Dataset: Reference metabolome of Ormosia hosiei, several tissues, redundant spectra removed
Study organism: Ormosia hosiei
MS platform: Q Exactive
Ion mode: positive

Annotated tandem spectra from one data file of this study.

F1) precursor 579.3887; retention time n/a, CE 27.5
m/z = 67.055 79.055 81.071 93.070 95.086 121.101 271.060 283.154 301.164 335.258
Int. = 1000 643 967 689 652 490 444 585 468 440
label = [C5H7+] [C6H7+] [C6H9+] [C7H9+] [C7H11+] [C9H13+] [C15H11O5+] [C15H23O5+] [C15H25O6+] [C21H35O3+]
Interpretation: The ion is C33H55O8+. Estimated probability 0.97.

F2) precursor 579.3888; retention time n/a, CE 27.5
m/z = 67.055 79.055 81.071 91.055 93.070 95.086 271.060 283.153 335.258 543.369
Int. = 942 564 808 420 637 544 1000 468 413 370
label = [C5H7+] [C6H7+] [C6H9+] [C7H7+] [C7H9+] [C7H11+] [C15H11O5+] [C15H23O5+] [C21H35O3+] [C33H51O6+ (loss of 2 H2O)]
Interpretation: The ion is C33H55O8+. Estimated probability 0.97.

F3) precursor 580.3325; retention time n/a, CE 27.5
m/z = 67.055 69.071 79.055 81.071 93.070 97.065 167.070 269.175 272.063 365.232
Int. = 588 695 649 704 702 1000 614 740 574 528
label = [C5H7+] [C5H9+] [C6H7+] [C6H9+] [C7H9+] [C6H9O+] [C9H11O3+] [C15H25O4+] - -
Interpretation: Ion C27H50NO12+, likely [M+NH4]+ of C27H46O12; structure open. Estimated probability 0.95.

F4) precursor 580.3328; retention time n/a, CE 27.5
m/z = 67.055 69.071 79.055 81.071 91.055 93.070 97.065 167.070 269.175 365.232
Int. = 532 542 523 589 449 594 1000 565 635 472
label = [C5H7+] [C5H9+] [C6H7+] [C6H9+] [C7H7+] [C7H9+] [C6H9O+] [C9H11O3+] [C15H25O4+] -
Interpretation: Ion C27H50NO12+, likely [M+NH4]+ of C27H46O12; structure open. Estimated probability 0.95.

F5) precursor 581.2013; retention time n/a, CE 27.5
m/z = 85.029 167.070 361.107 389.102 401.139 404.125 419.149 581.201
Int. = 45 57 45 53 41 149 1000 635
label = [C4H5O2+] [C9H11O3+] [C22H17O5+] [C23H17O6+ (loss of C8H16O5)] [C25H21O5+ (loss of C6H12O6)] [C24H20O6+•] [C25H23O6+ (loss of C6H10O5)] [C31H33O11+ (precursor)]
Interpretation: Ion C31H33O11+, likely [M+H]+ of C31H32O11; structure open. Estimated probability 0.90.

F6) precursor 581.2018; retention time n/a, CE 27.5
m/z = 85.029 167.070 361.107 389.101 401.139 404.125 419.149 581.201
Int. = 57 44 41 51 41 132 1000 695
label = [C4H5O2+] [C9H11O3+] [C22H17O5+] [C23H17O6+ (loss of C8H16O5)] [C25H21O5+ (loss of C6H12O6)] [C24H20O6+•] [C25H23O6+ (loss of C6H10O5)] [C31H33O11+ (precursor)]
Interpretation: Ion C31H33O11+, likely [M+H]+ of C31H32O11; structure open. Estimated probability 0.90.

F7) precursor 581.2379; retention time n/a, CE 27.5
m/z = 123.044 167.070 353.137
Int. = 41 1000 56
label = [C7H7O2+] [C9H11O3+] [C21H21O5+]
Interpretation: The ion is C32H37O10+. Estimated probability 0.96.

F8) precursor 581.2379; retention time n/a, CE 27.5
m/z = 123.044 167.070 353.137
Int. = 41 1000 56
label = [C7H7O2+] [C9H11O3+] [C21H21O5+]
Interpretation: The ion is C32H37O10+. Estimated probability 0.96.

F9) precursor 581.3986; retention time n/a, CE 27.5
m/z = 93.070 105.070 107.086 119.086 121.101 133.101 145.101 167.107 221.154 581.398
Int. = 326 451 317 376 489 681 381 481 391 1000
label = [C7H9+] [C8H9+] [C8H11+] [C9H11+] [C9H13+] [C10H13+] [C11H13+] [C10H15O2+] [C14H21O2+] [C40H53O3+ (precursor)]
Interpretation: Ion C40H53O3+, likely [M+H]+ of C40H52O3; structure open. Estimated probability 0.76.

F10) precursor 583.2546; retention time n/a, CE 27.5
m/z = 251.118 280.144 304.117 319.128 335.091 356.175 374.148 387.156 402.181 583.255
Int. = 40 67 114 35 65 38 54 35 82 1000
label = [C16H15N2O+] [C17H18N3O+] [C16H18NO5+] [C16H19N2O5+] [C20H15O5+] [C23H22N3O+] [C19H22N2O6+•] [C20H23N2O6+ (loss of C13H12N2)] [C24H24N3O3+ (loss of C9H11NO3)] [C33H35N4O6+ (precursor)]
Interpretation: Ion C33H35N4O6+, likely [M+H]+ of C33H34N4O6; structure open. Estimated probability 0.93.
Ranked candidates for C33H34N4O6 [M+H]+: C=CC1=C(C)C(=O)NC1=CC1=NC2=Cc3c(C)c(CCC(=O)O)c(C=C4NC(=O)C(C)=C4CCC(=O)O)n3CCC2=C1C: 0.21; C=CC1=C(C)C(=Cc2[nH]c(C=C3NC(=O)C(CCC(=O)O)=C3C)c(C)c2C=C)N=C1C=C1NC(=O)C(CCC(=O)O)=C1C: 0.07; C=CC1=C(C=c2[nH]c(=CC3=NC(=CC4=NC(=O)C(C)=C4CCC(=O)O)C(CCC(=O)O)=C3C)c(C=C)c2C)NC(=O)C1C: 0.03; other: 0.69

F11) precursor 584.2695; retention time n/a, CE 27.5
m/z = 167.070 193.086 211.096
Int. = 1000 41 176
label = [C9H11O3+] [C11H13O3+] [C11H15O4+]
Interpretation: Ion C28H42NO12+, likely [M+NH4]+ of C28H38O12; structure open. Estimated probability 0.95.

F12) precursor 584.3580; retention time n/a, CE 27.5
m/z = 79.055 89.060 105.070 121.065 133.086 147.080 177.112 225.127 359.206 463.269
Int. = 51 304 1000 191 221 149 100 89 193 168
label = [C6H7+] - [C8H9+] [C8H9O+] - [C10H11O+] - [C16H17O+] [C18H31O7+] [C26H39O7+ (loss of C8H11N)]
Interpretation: Level 4: C34H50NO7+.

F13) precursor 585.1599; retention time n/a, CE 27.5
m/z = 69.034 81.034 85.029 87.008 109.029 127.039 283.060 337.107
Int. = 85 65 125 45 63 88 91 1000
label = [C4H5O+] [C5H5O+] [C4H5O2+] [C3H3O3+] [C6H5O2+] [C6H7O3+] [C16H11O5+] [C20H17O5+]
Interpretation: Ion C29H29O13+, likely [M+H]+ of C29H28O13; structure open. Estimated probability 0.98.
Ranked candidates for C29H28O13 [M+H]+: CC1(C)C=Cc2c(cc3occ(-c4ccc(OC5OC(COC(=O)CC(=O)O)C(O)C(O)C5O)cc4)c(=O)c3c2O)O1 (in silico): 0.13; other: 0.87

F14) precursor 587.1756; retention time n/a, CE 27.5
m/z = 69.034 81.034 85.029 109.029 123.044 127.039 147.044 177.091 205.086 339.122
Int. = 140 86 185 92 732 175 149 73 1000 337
label = - [C5H5O+] [C4H5O2+] - [C7H7O2+] [C6H7O3+] [C9H7O2+] [C11H13O2+] [C12H13O3+] [C20H19O5+]
Interpretation: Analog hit: Maackiain-3-O-glucosyl-6''-O-malonate | O=C(O)CC(=O)OCC1OC(Oc2ccc3c(c2)OCC2c4cc5c(cc4OC32)OCO5)C(O)C(O)C1O | [M+H]+ | delta +54.0470 | +C4H6. So [M+H]+ of C29H30O13. The scaffold is a hypothesis.

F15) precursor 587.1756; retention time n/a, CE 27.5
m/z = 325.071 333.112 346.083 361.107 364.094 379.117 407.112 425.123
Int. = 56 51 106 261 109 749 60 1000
label = [C18H13O6+] [C21H17O4+] [C21H14O5+•] [C22H17O5+] [C21H16O6+•] [C22H19O6+] [C23H19O7+ (loss of C6H12O6)] [C23H21O8+ (loss of C6H10O5)]
Interpretation: Ion C29H31O13+, likely [M+H]+ of C29H30O13; structure open. Estimated probability 0.92.

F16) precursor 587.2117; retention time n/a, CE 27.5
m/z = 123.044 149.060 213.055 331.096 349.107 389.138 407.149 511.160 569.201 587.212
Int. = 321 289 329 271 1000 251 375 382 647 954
label = [C7H7O2+] [C9H9O2+] [C13H9O3+] [C21H15O4+] [C21H17O5+] [C24H21O5+ (loss of C6H14O7)] [C24H23O6+ (loss of C6H12O6)] [C27H27O10+ (loss of C3H8O2)] [C30H33O11+ (loss of H2O)] [C30H35O12+ (precursor)]
Interpretation: Ion C30H35O12+, likely [M+H]+ of C30H34O12; structure open. Estimated probability 0.95.

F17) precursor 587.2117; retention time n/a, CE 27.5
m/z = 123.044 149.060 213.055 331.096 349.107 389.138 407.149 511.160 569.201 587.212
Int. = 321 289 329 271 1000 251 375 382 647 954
label = [C7H7O2+] [C9H9O2+] [C13H9O3+] [C21H15O4+] [C21H17O5+] [C24H21O5+ (loss of C6H14O7)] [C24H23O6+ (loss of C6H12O6)] [C27H27O10+ (loss of C3H8O2)] [C30H33O11+ (loss of H2O)] [C30H35O12+ (precursor)]
Interpretation: Ion C30H35O12+, likely [M+H]+ of C30H34O12; structure open. Estimated probability 0.95.

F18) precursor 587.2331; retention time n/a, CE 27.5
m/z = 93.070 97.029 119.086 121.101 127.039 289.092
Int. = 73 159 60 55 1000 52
label = [C7H9+] [C5H5O2+] [C9H11+] [C9H13+] [C6H7O3+] [C12H17O8+]
Interpretation: The ion is C27H39O14+. Estimated probability 0.96.

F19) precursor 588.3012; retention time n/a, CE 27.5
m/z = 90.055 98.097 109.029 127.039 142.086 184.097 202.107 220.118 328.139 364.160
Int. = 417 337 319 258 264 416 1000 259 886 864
label = [C3H8NO2+] [C6H12N+] [C6H5O2+] [C6H7O3+] [C7H12NO2+] [C9H14NO3+] [C9H16NO4+] [C9H18NO5+] [C15H22NO7+] [C15H26NO9+]
Interpretation: The ion is C28H46NO12+. Estimated probability 0.95.

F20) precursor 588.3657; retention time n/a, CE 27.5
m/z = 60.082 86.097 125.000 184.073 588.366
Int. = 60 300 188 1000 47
label = [C3H10N+] [C5H12N+] [C2H6O4P+] [C5H15NO4P+] [C30H55NO8P+ (precursor)]
Interpretation: [M+H]+ of PC 22:3, C30H54NO8P. Estimated probability 0.93.

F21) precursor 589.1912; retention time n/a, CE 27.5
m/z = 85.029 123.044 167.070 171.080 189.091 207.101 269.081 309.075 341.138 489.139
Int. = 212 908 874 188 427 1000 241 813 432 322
label = [C4H5O2+] [C7H7O2+] [C9H11O3+] [C12H11O+] [C12H13O2+] [C12H15O3+] [C16H13O4+] [C18H13O5+] [C20H21O5+] [C24H25O11+ (loss of C5H8O2)]
Interpretation: The ion is C29H33O13+. Estimated probability 0.97.

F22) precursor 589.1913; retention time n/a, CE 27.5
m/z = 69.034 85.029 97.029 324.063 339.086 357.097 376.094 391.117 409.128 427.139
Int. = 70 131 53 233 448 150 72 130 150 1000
label = [C4H5O+] [C4H5O2+] [C5H5O2+] [C18H12O6+•] [C19H15O6+] [C19H17O7+] - [C23H19O6+ (loss of C6H14O7)] [C23H21O7+ (loss of C6H12O6)] [C23H23O8+ (loss of C6H10O5)]
Interpretation: Ion C29H33O13+, likely [M+H]+ of C29H32O13; structure open. Estimated probability 0.91.

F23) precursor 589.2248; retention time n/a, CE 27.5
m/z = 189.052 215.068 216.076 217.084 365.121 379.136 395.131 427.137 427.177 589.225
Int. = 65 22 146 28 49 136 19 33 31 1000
label = [C9H10NaO3+] [C11H12NaO3+] [C11H13NaO3+•] [C11H14NaO3+] [C16H22NaO8+] [C17H24NaO8+] [C17H24NaO9+ (loss of C11H14O3)] [C21H24NaO8+ (loss of C7H14O4)] [C24H27O7+ (loss of C4H11NaO5)] [C28H38NaO12+ (precursor)]
Interpretation: Ion C28H38NaO12+, likely [M+Na]+ of C28H38O12; structure open. Estimated probability 0.92.

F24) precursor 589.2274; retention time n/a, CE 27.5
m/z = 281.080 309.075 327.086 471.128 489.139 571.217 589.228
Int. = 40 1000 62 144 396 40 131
label = [C17H13O4+] [C18H13O5+] [C18H15O6+] [C24H23O10+ (loss of C6H14O2)] [C24H25O11+ (loss of C6H12O)] [C30H35O11+ (loss of H2O)] [C30H37O12+ (precursor)]
Interpretation: Ion formula probably C30H37O12+. Estimated probability 0.82.

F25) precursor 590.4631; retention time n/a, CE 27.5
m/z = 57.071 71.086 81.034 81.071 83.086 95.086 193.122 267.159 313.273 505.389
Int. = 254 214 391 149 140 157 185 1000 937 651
label = [C4H9+] [C5H11+] [C5H5O+] [C6H9+] [C6H11+] [C7H11+] [C12H17O2+] [C15H23O4+] [C19H37O3+] [C31H53O5+ (loss of CH11NO3)]
Interpretation: Ion C32H64NO8+, likely [M+NH4]+ of C32H60O8; structure open. Estimated probability 0.93.

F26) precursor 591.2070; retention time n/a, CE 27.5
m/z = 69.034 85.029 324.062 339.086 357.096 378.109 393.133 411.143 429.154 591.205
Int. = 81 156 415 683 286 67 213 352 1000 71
label = [C4H5O+] [C4H5O2+] [C18H12O6+•] [C19H15O6+] [C19H17O7+] - [C23H21O6+ (loss of C6H14O7)] [C23H23O7+ (loss of C6H12O6)] [C23H25O8+ (loss of C6H10O5)] [C29H35O13+ (precursor)]
Interpretation: The ion is C29H35O13+. Estimated probability 1.00.

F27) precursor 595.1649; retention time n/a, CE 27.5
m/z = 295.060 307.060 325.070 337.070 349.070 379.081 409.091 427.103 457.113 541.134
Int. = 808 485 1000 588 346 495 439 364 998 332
label = [C17H11O5+] [C18H11O5+] [C18H13O6+] [C19H13O6+] - - - [C22H19O9+ (loss of C5H12O6)] [C23H21O10+ (loss of C4H10O5)] [C27H25O12+ (loss of 3 H2O)]
Interpretation: Vicenin 2, C27H30O15, [M+H]+, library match (level 2). SMILES O=c1cc(-c2ccc(O)cc2)oc2c(C3OC(CO)C(O)C(O)C3O)c(O)c(C3OC(CO)C(O)C(O)C3O)c(O)c12 The spectrum does not separate it from 5,7-dihydroxy-3-(4-hydroxyphenyl)-6,8-bis[3,4,5-trihydroxy-6-(hydroxymethyl)oxan-2-yl]chromen-4-one (O=c1c(-c2ccc(O)cc2)coc2c(C3OC(CO)C(O)C(O)C3O)c(O)c(C3OC(CO)C(O)C(O)C3O)c(O)c12).

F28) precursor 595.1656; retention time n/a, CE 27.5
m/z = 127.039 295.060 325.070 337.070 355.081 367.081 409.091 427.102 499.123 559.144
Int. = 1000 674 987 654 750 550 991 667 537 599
label = [C6H7O3+] [C17H11O5+] [C18H13O6+] [C19H13O6+] [C19H15O7+] [C20H15O7+] - [C22H19O9+ (loss of C5H12O6)] [C25H23O11+ (loss of C2H8O4)] [C27H27O13+ (loss of 2 H2O)]
Interpretation: The ion is C27H31O15+. Estimated probability 1.00.

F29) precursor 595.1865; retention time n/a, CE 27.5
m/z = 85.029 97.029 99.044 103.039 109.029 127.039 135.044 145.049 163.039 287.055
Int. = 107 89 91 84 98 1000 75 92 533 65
label = [C4H5O2+] [C5H5O2+] [C5H7O2+] [C4H7O3+] [C6H5O2+] [C6H7O3+] [C8H7O2+] [C6H9O4+] [C9H7O3+] [C15H11O6+]
Interpretation: The ion is C24H35O17+. Estimated probability 1.00.

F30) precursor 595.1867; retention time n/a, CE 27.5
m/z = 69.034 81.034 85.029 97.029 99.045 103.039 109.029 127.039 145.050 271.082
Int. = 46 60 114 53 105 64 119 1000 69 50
label = [C4H5O+] [C5H5O+] [C4H5O2+] [C5H5O2+] [C5H7O2+] [C4H7O3+] [C6H5O2+] [C6H7O3+] [C6H9O4+] [C12H15O7+]
Interpretation: The ion is C24H35O17+. Estimated probability 1.00.

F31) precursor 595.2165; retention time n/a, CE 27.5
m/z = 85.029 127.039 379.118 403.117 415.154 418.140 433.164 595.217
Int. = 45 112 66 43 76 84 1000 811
label = [C4H5O2+] [C6H7O3+] [C22H19O6+] [C24H19O6+ (loss of C8H16O5)] [C26H23O5+ (loss of C6H12O6)] - [C26H25O6+ (loss of C6H10O5)] [C32H35O11+ (precursor)]
Interpretation: The ion is C32H35O11+. Estimated probability 0.98.

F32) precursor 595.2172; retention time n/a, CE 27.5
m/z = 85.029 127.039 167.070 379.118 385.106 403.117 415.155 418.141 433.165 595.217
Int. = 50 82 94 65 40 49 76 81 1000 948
label = [C4H5O2+] [C6H7O3+] [C9H11O3+] [C22H19O6+] [C24H17O5+] [C24H19O6+ (loss of C8H16O5)] [C26H23O5+ (loss of C6H12O6)] - [C26H25O6+ (loss of C6H10O5)] [C32H35O11+ (precursor)]
Interpretation: The ion is C32H35O11+. Estimated probability 0.98.

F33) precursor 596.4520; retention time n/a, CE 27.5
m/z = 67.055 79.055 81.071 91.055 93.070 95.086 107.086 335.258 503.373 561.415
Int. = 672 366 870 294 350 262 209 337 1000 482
label = [C5H7+] [C6H7+] [C6H9+] [C7H7+] [C7H9+] [C7H11+] [C8H11+] [C21H35O3+] [C31H51O5+ (loss of C3H11NO2)] [C34H57O6+ (loss of H2O + NH3)]
Interpretation: Ion C34H62NO7+, likely [M+NH4]+ of C34H58O7; structure open. Estimated probability 0.91.

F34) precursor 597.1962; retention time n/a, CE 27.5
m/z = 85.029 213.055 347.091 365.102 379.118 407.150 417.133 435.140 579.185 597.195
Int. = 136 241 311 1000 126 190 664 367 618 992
label = [C4H5O2+] [C13H9O3+] [C21H15O5+] [C21H17O6+] [C22H19O6+] [C24H23O6+ (loss of C7H10O6)] [C25H21O6+ (loss of C6H12O6)] - [C31H31O11+ (loss of H2O)] [C31H33O12+ (precursor)]
Interpretation: The ion is C31H33O12+. Estimated probability 0.96.

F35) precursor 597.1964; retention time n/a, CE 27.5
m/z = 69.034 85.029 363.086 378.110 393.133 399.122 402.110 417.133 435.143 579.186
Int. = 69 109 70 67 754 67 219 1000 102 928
label = [C4H5O+] [C4H5O2+] [C21H15O6+] - [C23H21O6+] [C25H19O5+ (loss of C6H14O7)] [C24H18O6+•] [C25H21O6+ (loss of C6H12O6)] [C25H23O7+ (loss of C6H10O5)] [C31H31O11+ (loss of H2O)]
Interpretation: Ion C31H33O12+, likely [M+H]+ of C31H32O12; structure open. Estimated probability 0.73.

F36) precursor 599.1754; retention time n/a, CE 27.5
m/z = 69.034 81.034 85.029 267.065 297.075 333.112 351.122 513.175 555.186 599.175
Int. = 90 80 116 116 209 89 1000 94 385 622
label = [C4H5O+] [C5H5O+] [C4H5O2+] [C16H11O4+] [C17H13O5+] [C21H17O4+] [C21H19O5+] [C27H29O10+ (loss of C3H2O3)] [C29H31O11+ (loss of CO2)] [C30H31O13+ (precursor)]
Interpretation: Ion C30H31O13+, likely [M+H]+ of C30H30O13; structure open. Estimated probability 0.92.

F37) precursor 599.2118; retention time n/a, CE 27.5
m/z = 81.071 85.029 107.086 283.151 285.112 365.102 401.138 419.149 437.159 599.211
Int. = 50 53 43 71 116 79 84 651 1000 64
label = [C6H9+] [C4H5O2+] [C8H11+] - [C17H17O4+] [C21H17O6+] [C25H21O5+ (loss of C6H14O7)] [C25H23O6+ (loss of C6H12O6)] [C25H25O7+ (loss of C6H10O5)] [C31H35O12+ (precursor)]
Interpretation: Ion C31H35O12+, likely [M+H]+ of C31H34O12; structure open. Estimated probability 0.95.

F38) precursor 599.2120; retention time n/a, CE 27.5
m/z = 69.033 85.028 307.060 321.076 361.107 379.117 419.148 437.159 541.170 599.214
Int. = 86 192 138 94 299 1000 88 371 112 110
label = [C4H5O+] [C4H5O2+] [C18H11O5+] [C19H13O5+] [C22H17O5+] [C22H19O6+] [C25H23O6+ (loss of C6H12O6)] [C25H25O7+ (loss of C6H10O5)] [C28H29O11+ (loss of C3H6O)] [C31H35O12+ (precursor)]
Interpretation: Ion formula probably C31H35O12+. Estimated probability 0.59.
